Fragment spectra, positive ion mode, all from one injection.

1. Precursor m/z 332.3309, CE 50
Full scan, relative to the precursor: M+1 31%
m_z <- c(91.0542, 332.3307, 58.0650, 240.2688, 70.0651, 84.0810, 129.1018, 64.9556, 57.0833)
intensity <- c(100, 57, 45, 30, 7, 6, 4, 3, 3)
ion <- c("C7H7+", "precursor", "C3H8N+", "C16H34N+ loss of C7H8", "C4H8N+", "C5H10N+", NA, NA, NA)
Annotation?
Benzyl-dimethyl-tetradecylammonium, CCCCCCCCCCCCCC[N+](C)(C)Cc1ccccc1 or a close isomer (C23H42N, [M]+). Likely class: Benzene and substituted derivatives. Observed at 762 s.
Structure candidates for C23H42N [M]+, most likely first: Benzyl-dimethyl-tetradecylammonium, CCCCCCCCCCCCCC[N+](C)(C)Cc1ccccc1, p=0.97 | not listed, p=0.03

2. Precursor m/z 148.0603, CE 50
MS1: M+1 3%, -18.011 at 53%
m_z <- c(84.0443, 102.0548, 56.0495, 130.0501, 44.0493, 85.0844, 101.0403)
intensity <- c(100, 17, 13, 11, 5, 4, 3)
ion <- c("C4H6NO+ loss of CH2O2 + H2O", "C4H8NO2+ loss of CH2O2", "C3H6N+ loss of C2H4O4", "C5H8NO3+ loss of H2O", "C2H6N+ loss of C3H4O4", NA, NA)
Annotation?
The ion is C5H10NO4+. Likely class: Carboxylic acids and derivatives. Observed at 762 s.

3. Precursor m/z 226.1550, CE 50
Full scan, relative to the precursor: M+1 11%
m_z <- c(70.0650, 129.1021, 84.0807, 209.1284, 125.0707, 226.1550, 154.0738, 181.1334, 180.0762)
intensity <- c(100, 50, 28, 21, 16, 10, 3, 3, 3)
ion <- c("C4H8N+ loss of C7H12N2O2", "C6H13N2O+ loss of C5H7NO", "C5H10N+ loss of C6H10N2O2", "C11H17N2O2+ loss of NH3", "C6H9N2O+ loss of C5H11NO", "precursor", NA, NA, NA)
Annotation?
The ion is C11H20N3O2+. Observed at 763 s.

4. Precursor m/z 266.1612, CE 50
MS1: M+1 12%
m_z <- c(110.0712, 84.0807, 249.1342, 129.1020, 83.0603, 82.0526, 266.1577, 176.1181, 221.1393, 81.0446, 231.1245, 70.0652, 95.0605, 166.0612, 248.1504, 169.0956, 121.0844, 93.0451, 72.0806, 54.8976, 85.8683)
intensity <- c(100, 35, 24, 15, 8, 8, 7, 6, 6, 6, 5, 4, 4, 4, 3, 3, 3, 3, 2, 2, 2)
ion <- c("C5H8N3+ loss of C7H12N2O2", "C5H10N+ loss of C7H10N4O2", "C12H17N4O2+ loss of NH3", "C6H13N2O+ loss of C6H7N3O", "C4H7N2+ loss of C8H13N3O2", NA, NA, "C10H14N3+ loss of C2H6N2O2", NA, "C4H5N2+ loss of C8H15N3O2", "C12H15N4O+ loss of H2O + NH3", "C4H8N+ loss of C8H12N4O2", "C5H7N2+ loss of C7H13N3O2", "C7H8N3O2+ loss of C5H12N2", NA, NA, NA, NA, NA, NA, NA)
What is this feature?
The ion is C12H20N5O2+. Observed at 763 s.

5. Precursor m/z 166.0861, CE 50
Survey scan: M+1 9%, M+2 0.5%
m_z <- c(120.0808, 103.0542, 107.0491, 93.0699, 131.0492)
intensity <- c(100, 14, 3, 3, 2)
ion <- c("C8H10N+ loss of CH2O2", "C8H7+ loss of CH5NO2", "C7H7O+ loss of C2H5NO", "C7H9+ loss of C2H3NO2", "C9H7O+ loss of H2O + NH3")
Which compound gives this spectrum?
Phenylalanine, C9H11NO2, [M+H]+, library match (level 2). SMILES NC(Cc1ccccc1)C(=O)O. Observed at 761 s.

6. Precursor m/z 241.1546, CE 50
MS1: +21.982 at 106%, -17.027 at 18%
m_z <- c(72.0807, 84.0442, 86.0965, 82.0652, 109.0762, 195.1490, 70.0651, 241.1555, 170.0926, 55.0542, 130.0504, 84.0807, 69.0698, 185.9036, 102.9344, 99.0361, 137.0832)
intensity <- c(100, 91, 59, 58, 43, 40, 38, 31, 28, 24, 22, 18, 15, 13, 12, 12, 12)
ion <- c("C4H10N+ loss of C8H11NO3", "C4H6NO+ loss of C8H15NO2", "C5H12N+ loss of C7H9NO3", "C5H8N+ loss of C7H13NO3", "C6H9N2+ loss of C6H12O3", "C11H19N2O+ loss of CH2O2", "C4H8N+ loss of C8H13NO3", "precursor", NA, "C4H7+ loss of C8H14N2O3", "C5H8NO3+ loss of C7H13N", "C5H10N+ loss of C7H11NO3", "C5H9+ loss of C7H12N2O3", NA, NA, NA, "C8H11NO+•")
Which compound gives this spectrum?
The ion is C12H21N2O3+. Likely class: Carboxylic acids and derivatives. Observed at 759 s.

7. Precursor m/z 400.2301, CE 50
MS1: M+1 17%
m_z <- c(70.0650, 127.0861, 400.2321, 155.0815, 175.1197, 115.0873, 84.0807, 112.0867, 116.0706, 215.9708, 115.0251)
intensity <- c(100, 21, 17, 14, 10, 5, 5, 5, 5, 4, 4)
ion <- c("C4H8N+", "C6H11N2O+", "precursor", "C7H11N2O2+", "C6H15N4O2+", "C5H11N2O+", "C5H10N+", "C5H10N3+", "C5H10NO2+", NA, NA)
Identity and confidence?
Likely formula C16H29N7O5 ([M+H]+, ion C16H30N7O5+). Likely class: Polypeptides. Observed at 759 s.

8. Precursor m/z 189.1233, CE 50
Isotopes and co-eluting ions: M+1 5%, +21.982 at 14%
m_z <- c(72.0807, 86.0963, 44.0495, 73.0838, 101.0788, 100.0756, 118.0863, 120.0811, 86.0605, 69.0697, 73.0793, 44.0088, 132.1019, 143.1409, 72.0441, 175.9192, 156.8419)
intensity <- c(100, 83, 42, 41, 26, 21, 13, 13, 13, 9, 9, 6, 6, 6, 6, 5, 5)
ion <- c("C4H10N+ loss of C4H7NO3", "C5H12N+ loss of C3H5NO3", "C2H6N+ loss of C6H11NO3", NA, NA, "C5H10NO+ loss of C3H7NO2", "C5H12NO2+ loss of C3H5NO", NA, "C4H8NO+ loss of C4H9NO2", "C5H9+ loss of C3H8N2O3", NA, NA, "C6H14NO2+ loss of C2H3NO", NA, "C3H6NO+ loss of C5H11NO2", NA, NA)
Annotation?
The ion is C8H17N2O3+. Possibly formed in the source. Observed at 762 s.

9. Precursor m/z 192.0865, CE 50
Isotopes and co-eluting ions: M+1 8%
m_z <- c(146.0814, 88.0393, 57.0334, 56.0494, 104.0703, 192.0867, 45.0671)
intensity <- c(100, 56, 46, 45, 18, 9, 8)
ion <- c("C6H12NO3+ loss of CH2O2", "C3H6NO2+ loss of C4H8O3", "C3H5O+ loss of C4H9NO4", "C3H6N+ loss of C4H8O5", "C4H10NO2+ loss of C3H4O3", "precursor", NA)
Identity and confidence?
Likely formula C7H13NO5 ([M+H]+, ion C7H14NO5+). Likely class: Carboxylic acids and derivatives. Observed at 761 s.
Structure candidates for C7H13NO5 [M+H]+, most likely first: CC1(C(=O)O)NC(CO)(CO)CO1, p=0.34 | not listed, p=0.66

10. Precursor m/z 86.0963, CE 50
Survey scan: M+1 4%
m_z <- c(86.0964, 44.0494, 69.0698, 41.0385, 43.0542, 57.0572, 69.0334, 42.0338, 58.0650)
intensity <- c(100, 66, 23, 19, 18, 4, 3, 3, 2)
ion <- c("precursor", "C2H6N+ loss of C3H6", "C5H9+ loss of NH3", "C3H5+ loss of C2H7N", "C3H7+ loss of C2H5N", NA, NA, "C2H4N+ loss of C3H8", NA)
What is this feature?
The ion is C5H12N+. Possibly formed in the source. Observed at 761 s.

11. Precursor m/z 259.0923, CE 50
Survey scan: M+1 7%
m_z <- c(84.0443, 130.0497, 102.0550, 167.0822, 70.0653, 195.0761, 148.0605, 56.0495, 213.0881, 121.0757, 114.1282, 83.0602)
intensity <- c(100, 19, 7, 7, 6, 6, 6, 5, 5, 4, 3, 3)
ion <- c("C4H6NO+ loss of C6H9NO5", "C5H8NO3+ loss of C5H7NO3", "C4H8NO2+ loss of C6H7NO4", "C8H11N2O2+ loss of C2H4O4", "C4H8N+ loss of C6H7NO6", "C9H11N2O3+ loss of CH2O2 + H2O", "C5H10NO4+ loss of C5H5NO2", "C3H6N+", NA, "C7H9N2+ loss of C3H6O6", NA, NA)
Which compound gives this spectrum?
The ion is C10H15N2O6+. Likely class: Carboxylic acids and derivatives. Observed at 761 s.

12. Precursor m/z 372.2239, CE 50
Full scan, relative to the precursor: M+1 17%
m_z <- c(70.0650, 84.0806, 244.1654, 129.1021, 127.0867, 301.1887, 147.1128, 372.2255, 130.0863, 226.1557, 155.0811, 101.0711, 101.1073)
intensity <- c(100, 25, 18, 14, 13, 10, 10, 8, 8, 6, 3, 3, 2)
ion <- c("C4H8N+", "C5H10N+", "C11H22N3O3+ loss of C5H8N2O2", "C6H13N2O+", "C6H11N2O+", NA, "C6H15N2O2+", "precursor", "C6H12NO2+", "C11H20N3O2+ loss of C5H10N2O3", NA, NA, NA)
What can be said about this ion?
Likely formula C16H29N5O5 ([M+H]+, ion C16H30N5O5+). Likely class: Polypeptides. Observed at 760 s.
Structure candidates for C16H29N5O5 [M+H]+, most likely first: CC(N)C(=O)NCC(=O)N1CCCC1C(=O)NC(CCCCN)C(=O)O (in silico), p=0.23 | not listed, p=0.77

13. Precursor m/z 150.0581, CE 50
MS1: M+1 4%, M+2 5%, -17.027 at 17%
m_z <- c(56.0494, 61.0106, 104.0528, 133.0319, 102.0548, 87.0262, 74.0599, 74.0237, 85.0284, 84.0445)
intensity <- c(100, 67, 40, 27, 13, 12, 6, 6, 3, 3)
ion <- c("C3H6N+ loss of C2H6O2S", "C2H5S+ loss of C3H7NO2", "C4H10NS+ loss of CH2O2", "C5H9O2S+ loss of NH3", "C4H8NO2+ loss of CH4S", "C4H7S+ loss of CH5NO2", "C3H8NO+ loss of C2H4OS", "C2H4NO2+ loss of C3H8S", "C4H5O2+ loss of CH7NS", "C4H6NO+ loss of CH6OS")
Annotation?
[M+H]+, C5H11NO2S, CSCCC(N)C(=O)O, Methionine [level 2]. Observed at 759 s.

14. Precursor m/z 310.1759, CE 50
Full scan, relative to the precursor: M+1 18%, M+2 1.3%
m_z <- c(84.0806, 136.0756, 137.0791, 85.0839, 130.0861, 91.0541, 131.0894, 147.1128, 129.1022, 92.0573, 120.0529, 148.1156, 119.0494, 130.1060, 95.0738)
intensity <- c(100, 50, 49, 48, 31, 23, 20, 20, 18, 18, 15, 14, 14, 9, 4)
ion <- c("C5H10N+", "C8H10NO+ loss of C7H14N2O3", NA, NA, "C6H12NO2+ loss of C9H12N2O2", "C7H7+", NA, "C6H15N2O2+ loss of C9H9NO2", "C6H13N2O+ loss of C9H11NO3", NA, NA, NA, "C8H7O+ loss of C7H17N3O3", NA, NA)
What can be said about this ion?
The ion is C15H24N3O4+. Likely class: Carboxylic acids and derivatives. Observed at 760 s.

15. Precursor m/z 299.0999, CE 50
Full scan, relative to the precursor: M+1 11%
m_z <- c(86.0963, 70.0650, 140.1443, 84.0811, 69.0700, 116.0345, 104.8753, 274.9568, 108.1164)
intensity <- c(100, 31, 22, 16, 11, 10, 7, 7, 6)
ion <- c("C5H12N+", "C4H8N+", "C9H18N+ loss of H2NO7P", "C5H10N+", "C5H9+", "C4H6NO3+ loss of C5H14NO4P", NA, NA, NA)
Annotation?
Likely formula C9H19N2O7P ([M+H]+, ion C9H20N2O7P+). Likely class: Carboxylic acids and derivatives. Observed at 759 s.
Structure candidates for C9H19N2O7P [M+H]+, most likely first: CCC(C)C(N)C(=O)NC(COP(=O)(O)O)C(=O)O (in silico), p=0.19 | CC(C)CC(N)C(=O)NC(COP(=O)(O)O)C(=O)O (in silico), p=0.04 | not listed, p=0.77

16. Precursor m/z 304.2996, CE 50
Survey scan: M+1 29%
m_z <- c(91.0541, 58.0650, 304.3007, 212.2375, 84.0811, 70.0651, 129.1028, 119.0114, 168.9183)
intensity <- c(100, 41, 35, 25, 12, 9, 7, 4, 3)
ion <- c("C7H7+", "C3H8N+", "precursor", "C14H30N+ loss of C7H8", "C5H10N+", "C4H8N+", NA, NA, NA)
What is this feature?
The ion is C21H38N+. Likely class: Benzene and substituted derivatives. Observed at 760 s.

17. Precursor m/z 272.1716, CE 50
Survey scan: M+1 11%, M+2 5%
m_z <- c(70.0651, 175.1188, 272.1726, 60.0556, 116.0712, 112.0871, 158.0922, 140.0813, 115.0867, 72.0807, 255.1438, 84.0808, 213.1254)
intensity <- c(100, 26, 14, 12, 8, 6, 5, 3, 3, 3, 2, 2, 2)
ion <- c("C4H8N+", "C6H15N4O2+ loss of C5H7NO", "precursor", NA, "C5H10NO2+ loss of C6H12N4O", "C5H10N3+ loss of C6H12N2O3", "C6H12N3O2+ loss of C5H10N2O", NA, NA, NA, NA, NA, NA)
What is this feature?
Likely formula C11H21N5O3 ([M+H]+, ion C11H22N5O3+). Likely class: Carboxylic acids and derivatives. Observed at 761 s.
Structure candidates for C11H21N5O3 [M+H]+, most likely first: NC(N)=NCCCC(N)C(=O)N1CCCC1C(=O)O, p=0.40 | Prolylarginine, N=C(N)NCCCC(NC(=O)C1CCCN1)C(=O)O, p=0.07 | not listed, p=0.53

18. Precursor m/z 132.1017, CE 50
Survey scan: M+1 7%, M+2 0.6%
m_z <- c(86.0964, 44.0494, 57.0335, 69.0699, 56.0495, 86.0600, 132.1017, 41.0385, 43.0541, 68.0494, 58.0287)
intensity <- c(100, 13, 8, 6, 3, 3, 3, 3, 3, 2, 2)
ion <- c("C5H12N+ loss of CH2O2", "C2H6N+ loss of C4H8O2", NA, "C5H9+ loss of CH5NO2", NA, NA, "precursor", "C3H5+ loss of C3H9NO2", "C3H7+ loss of C3H7NO2", NA, NA)
Best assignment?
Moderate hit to Leucine, CC(C)CC(N)C(=O)O; C6H13NO2 as [M+H]+. The formula is firmer than the structure. Ambiguous: Norleucine (CCCCC(N)C(=O)O) fits too. Observed at 762 s.

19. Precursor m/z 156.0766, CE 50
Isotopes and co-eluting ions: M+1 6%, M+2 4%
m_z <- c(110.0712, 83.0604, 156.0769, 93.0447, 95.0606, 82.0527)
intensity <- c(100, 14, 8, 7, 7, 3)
ion <- c("C5H8N3+ histidine immonium", "C4H7N2+ (*Cc1cnc[nH]1)", "precursor", "C5H5N2+ loss of CH5NO2", "C5H7N2+ loss of CH3NO2", NA)
Which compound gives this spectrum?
Neutral formula C6H9N3O2 ([M+H]+); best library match histidine, SMILES NC(Cc1cnc[nH]1)C(=O)O. Observed at 761 s.

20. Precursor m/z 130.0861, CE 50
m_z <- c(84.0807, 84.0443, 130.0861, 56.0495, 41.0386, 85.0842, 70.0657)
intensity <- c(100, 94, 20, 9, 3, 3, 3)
ion <- c("C5H10N+ loss of CH2O2", "C4H6NO+ loss of C2H6O", "precursor", "C3H6N+ loss of C3H6O2", NA, NA, NA)
Which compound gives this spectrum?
The ion is C6H12NO2+. Likely class: Carboxylic acids and derivatives. Possibly formed in the source. Observed at 761 s.

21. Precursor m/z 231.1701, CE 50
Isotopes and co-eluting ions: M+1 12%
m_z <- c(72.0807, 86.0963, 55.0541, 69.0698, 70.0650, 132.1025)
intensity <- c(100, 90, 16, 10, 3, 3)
ion <- c("C4H10N+ loss of C7H13NO3", "C5H12N+ loss of C6H11NO3", "C4H7+ loss of C7H16N2O3", NA, "C4H8N+ loss of C7H15NO3", "C6H14NO2+ loss of C5H9NO")
Which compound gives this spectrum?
Level 3: C11H22N2O3 | [M+H]+ | ValylIsoleucine or isomer | CCC(C)C(NC(=O)C(N)C(C)C)C(=O)O Alternative with the same formula: Leucylvaline (CC(C)CC(N)C(=O)NC(C(=O)O)C(C)C). Observed at 759 s.

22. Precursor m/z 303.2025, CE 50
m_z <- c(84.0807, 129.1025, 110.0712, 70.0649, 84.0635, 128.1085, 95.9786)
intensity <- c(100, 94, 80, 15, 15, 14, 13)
ion <- c("C5H10N+", "C6H13N2O+ loss of C7H14N2O3", "C5H8N3+ loss of C8H19NO4", "C4H8N+", NA, NA, NA)
Identity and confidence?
Likely formula C13H26N4O4 ([M+H]+, ion C13H27N4O4+). Observed at 760 s.

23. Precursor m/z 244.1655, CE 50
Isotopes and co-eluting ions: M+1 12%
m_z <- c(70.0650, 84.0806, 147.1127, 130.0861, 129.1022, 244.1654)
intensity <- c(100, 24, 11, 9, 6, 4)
ion <- c("C4H8N+ loss of C7H14N2O3", "C5H10N+ loss of C6H12N2O3", "C6H15N2O2+ loss of C5H7NO", "C6H12NO2+ loss of C5H10N2O", "C6H13N2O+ loss of C5H9NO2", "precursor")
Which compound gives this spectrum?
The ion is C11H22N3O3+. Likely class: Carboxylic acids and derivatives. Observed at 763 s.

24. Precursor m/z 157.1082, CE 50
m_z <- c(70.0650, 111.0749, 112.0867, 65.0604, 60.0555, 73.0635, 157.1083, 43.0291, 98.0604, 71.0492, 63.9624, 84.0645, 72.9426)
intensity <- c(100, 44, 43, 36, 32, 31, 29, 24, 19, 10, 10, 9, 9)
ion <- c("C4H8N+ loss of C2H5N3O", NA, "C5H10N3+ loss of CH3NO", NA, NA, NA, "precursor", NA, "C5H8NO+ loss of CH5N3", "C4H7O+ loss of C2H6N4", NA, NA, NA)
Which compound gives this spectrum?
The ion is C6H13N4O+. Likely class: Carboxylic acids and derivatives. Observed at 761 s.
Structure candidates, most likely first: Arginine, NC(N)=NCCCC(N)C(=O)O as [M+H-H2O]+, p=0.30 | 2-(2-oxopiperidin-3-yl)guanidine, NC(N)=NC1CCCNC1=O as [M+H]+, p=0.06 | 3-amino-2-oxopiperidine-1-carboximidamide, N=C(N)N1CCCC(N)C1=O as [M+H]+, p=0.06 | not listed, p=0.58

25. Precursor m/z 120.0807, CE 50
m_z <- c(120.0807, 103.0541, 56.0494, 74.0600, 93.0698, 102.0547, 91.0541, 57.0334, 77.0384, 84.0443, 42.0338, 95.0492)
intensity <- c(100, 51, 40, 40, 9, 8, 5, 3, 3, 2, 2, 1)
ion <- c("precursor", "C8H7+ loss of NH3", "C3H6N+ loss of C5H4", NA, "C7H9+ loss of HCN", NA, "C7H7+ loss of CH3N", NA, "C6H5+ loss of C2H5N", NA, NA, NA)
Which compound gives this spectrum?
The ion is C8H10N+. Possibly formed in the source. Observed at 762 s.

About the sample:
Organism: Escherichia coli
MS platform: Thermo Orbitrap Exploris 240
Sample: strain: clinical isolate; dose: 4x MIC; material: culture supernatant; time: 2 h
Study: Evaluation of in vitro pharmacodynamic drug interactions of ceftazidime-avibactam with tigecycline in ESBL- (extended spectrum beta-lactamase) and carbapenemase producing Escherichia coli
